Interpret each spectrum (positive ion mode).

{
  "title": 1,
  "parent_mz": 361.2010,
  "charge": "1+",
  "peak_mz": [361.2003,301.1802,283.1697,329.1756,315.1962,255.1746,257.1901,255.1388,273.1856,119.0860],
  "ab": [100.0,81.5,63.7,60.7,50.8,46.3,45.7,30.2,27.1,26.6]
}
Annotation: Composition C21H29O5+; not identified further. Eluted at 5.6 min.

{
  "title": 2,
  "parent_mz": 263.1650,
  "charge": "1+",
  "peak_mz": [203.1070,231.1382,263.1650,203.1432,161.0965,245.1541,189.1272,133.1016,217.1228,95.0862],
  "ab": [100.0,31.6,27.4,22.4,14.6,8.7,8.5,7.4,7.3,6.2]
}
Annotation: Composition C16H23O3+; not identified further. Eluted at 5.6 min.

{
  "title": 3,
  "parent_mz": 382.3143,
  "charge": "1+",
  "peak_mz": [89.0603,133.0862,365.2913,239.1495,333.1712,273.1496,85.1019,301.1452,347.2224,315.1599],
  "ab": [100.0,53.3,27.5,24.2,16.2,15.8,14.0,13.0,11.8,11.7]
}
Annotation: Likely formula C19H40O6 ([M+NH4]+, ion C19H44NO6+). Likely class: Organooxygen compounds. Eluted at 5.7 min.
Ranked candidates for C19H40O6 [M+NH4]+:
3,6,9,12,15-Pentaoxatetracosan-1-ol, CCCCCCCCCOCCOCCOCCOCCOCCO, p=0.22
other, p=0.78

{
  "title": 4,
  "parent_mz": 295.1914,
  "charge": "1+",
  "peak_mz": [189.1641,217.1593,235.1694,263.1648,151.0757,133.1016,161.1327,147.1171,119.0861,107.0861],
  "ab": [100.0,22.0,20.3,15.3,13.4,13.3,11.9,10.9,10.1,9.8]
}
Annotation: Ion formula probably C17H27O4+. Eluted at 5.7 min.

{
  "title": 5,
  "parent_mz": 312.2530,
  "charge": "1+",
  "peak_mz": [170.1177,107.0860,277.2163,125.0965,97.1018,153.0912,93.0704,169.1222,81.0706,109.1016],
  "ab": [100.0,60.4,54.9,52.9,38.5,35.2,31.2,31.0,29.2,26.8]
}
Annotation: Composition C18H34NO3+; not identified further. Eluted at 5.7 min.

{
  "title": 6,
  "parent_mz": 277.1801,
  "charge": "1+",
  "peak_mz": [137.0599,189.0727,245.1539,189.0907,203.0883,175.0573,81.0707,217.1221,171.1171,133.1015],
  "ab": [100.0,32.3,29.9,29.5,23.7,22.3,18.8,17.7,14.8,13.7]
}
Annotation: Composition C17H25O3+; not identified further. Eluted at 5.7 min.
Ranked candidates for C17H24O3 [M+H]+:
C=C1CCC=C(C)C(=O)C(OC(C)=O)C2C1CC2(C)C, p=0.20
CC(=O)OC1OC=CC12CC1C=C(C)CCC1C2(C)C, p=0.06
12-deoxytrichodermin, C=C1C2CC(OC(C)=O)C1(C)C1(C)CCC(C)=CC1O2, p=0.06
other, p=0.68

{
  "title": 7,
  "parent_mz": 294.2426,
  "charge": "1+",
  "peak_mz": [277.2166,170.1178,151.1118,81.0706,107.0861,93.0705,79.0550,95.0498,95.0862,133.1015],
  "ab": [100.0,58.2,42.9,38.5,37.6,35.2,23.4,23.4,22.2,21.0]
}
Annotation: Composition C18H32NO2+; not identified further. Eluted at 5.7 min.

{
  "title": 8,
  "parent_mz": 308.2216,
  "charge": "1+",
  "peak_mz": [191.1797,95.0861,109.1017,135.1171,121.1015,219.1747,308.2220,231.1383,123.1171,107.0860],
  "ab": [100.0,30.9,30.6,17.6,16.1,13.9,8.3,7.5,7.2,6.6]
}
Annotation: Composition C18H30NO3+; not identified further. Eluted at 5.7 min.

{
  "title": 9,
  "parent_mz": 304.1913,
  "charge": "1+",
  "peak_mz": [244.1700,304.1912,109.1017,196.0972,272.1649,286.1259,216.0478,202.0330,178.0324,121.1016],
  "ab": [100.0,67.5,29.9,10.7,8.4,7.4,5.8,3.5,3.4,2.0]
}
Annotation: Composition C18H26NO3+; not identified further. Eluted at 5.8 min.

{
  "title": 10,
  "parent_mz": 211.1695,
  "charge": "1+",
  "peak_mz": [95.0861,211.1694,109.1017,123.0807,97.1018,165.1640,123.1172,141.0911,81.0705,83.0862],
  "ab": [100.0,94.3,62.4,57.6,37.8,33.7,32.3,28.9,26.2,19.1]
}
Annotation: Likely formula C13H22O2 ([M+H]+, ion C13H23O2+). Eluted at 5.8 min.

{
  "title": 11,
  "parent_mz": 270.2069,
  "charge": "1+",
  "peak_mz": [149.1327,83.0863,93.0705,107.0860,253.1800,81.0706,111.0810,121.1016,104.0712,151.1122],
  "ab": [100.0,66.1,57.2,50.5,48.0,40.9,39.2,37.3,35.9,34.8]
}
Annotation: Composition C15H28NO3+; not identified further. Likely class: Carboxylic acids and derivatives. Eluted at 5.9 min.

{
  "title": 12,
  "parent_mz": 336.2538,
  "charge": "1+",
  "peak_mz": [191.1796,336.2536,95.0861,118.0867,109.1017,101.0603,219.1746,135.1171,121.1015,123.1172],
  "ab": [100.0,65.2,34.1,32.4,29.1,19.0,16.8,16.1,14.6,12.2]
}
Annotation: Composition C20H34NO3+; not identified further. Eluted at 5.9 min.

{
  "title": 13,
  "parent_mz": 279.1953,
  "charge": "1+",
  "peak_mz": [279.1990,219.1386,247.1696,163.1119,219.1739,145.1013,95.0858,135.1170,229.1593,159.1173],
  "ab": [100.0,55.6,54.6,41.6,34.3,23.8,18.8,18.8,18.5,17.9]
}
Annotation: Not annotated. Eluted at 5.9 min.

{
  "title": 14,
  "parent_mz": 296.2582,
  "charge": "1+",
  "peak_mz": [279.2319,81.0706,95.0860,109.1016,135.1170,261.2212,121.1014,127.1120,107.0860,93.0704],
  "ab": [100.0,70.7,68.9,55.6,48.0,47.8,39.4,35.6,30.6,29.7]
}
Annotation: Composition C18H34NO2+; not identified further. Likely class: Fatty Acyls. Eluted at 6.0 min.

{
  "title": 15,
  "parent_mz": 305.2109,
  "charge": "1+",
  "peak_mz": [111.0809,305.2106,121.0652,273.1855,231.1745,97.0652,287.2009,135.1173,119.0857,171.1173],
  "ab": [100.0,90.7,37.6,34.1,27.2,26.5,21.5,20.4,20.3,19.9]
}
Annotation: Likely formula C19H28O3 ([M+H]+, ion C19H29O3+). Eluted at 6.0 min.

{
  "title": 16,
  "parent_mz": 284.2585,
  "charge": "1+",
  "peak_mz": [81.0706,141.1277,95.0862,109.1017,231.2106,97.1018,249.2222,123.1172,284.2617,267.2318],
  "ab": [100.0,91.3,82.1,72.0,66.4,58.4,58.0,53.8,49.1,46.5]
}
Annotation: Composition C17H34NO2+; not identified further. Eluted at 6.0 min.

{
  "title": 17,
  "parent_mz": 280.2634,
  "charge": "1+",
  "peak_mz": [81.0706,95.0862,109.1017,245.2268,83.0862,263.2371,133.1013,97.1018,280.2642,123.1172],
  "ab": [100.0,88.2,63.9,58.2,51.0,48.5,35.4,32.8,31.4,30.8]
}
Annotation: Composition C18H34NO+; not identified further. Likely class: Fatty Acyls. Eluted at 6.1 min.

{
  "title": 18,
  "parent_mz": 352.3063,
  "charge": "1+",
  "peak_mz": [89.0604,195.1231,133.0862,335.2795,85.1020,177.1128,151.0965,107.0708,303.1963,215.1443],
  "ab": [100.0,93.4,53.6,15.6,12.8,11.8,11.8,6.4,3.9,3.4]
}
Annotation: Likely formula C18H38O5 ([M+NH4]+, ion C18H42NO5+). Likely class: Organooxygen compounds. Eluted at 6.1 min.
Ranked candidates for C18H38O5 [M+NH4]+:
2-[2-[2-(2-decoxyethoxy)ethoxy]ethoxy]ethanol, CCCCCCCCCCOCCOCCOCCOCCO, p=0.37
2-[2-[2-[2-(8-methylnonoxy)ethoxy]ethoxy]ethoxy]ethanol, CC(C)CCCCCCCOCCOCCOCCOCCO, p=0.05
other, p=0.58

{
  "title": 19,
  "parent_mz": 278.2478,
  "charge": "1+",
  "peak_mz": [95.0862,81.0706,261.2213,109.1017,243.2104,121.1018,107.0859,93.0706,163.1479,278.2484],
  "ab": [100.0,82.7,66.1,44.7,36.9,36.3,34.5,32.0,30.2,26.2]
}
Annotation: Composition C18H32NO+; not identified further. Eluted at 6.1 min.

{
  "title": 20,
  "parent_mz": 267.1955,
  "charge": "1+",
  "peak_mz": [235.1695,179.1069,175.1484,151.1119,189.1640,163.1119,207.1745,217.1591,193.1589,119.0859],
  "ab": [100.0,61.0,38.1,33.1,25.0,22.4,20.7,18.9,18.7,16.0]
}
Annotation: Likely formula C16H26O3 ([M+H]+, ion C16H27O3+). Eluted at 6.1 min.

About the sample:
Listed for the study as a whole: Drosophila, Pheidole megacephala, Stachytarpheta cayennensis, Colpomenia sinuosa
MS platform: Q Exactive
This injection: material: seawater dissolved organic matter; latitude and longitude as deposited: 21.63 N, 158.05 W; extract: methanol (100%); method: C18 reverse phase, positive mode, Q Exactive
Title: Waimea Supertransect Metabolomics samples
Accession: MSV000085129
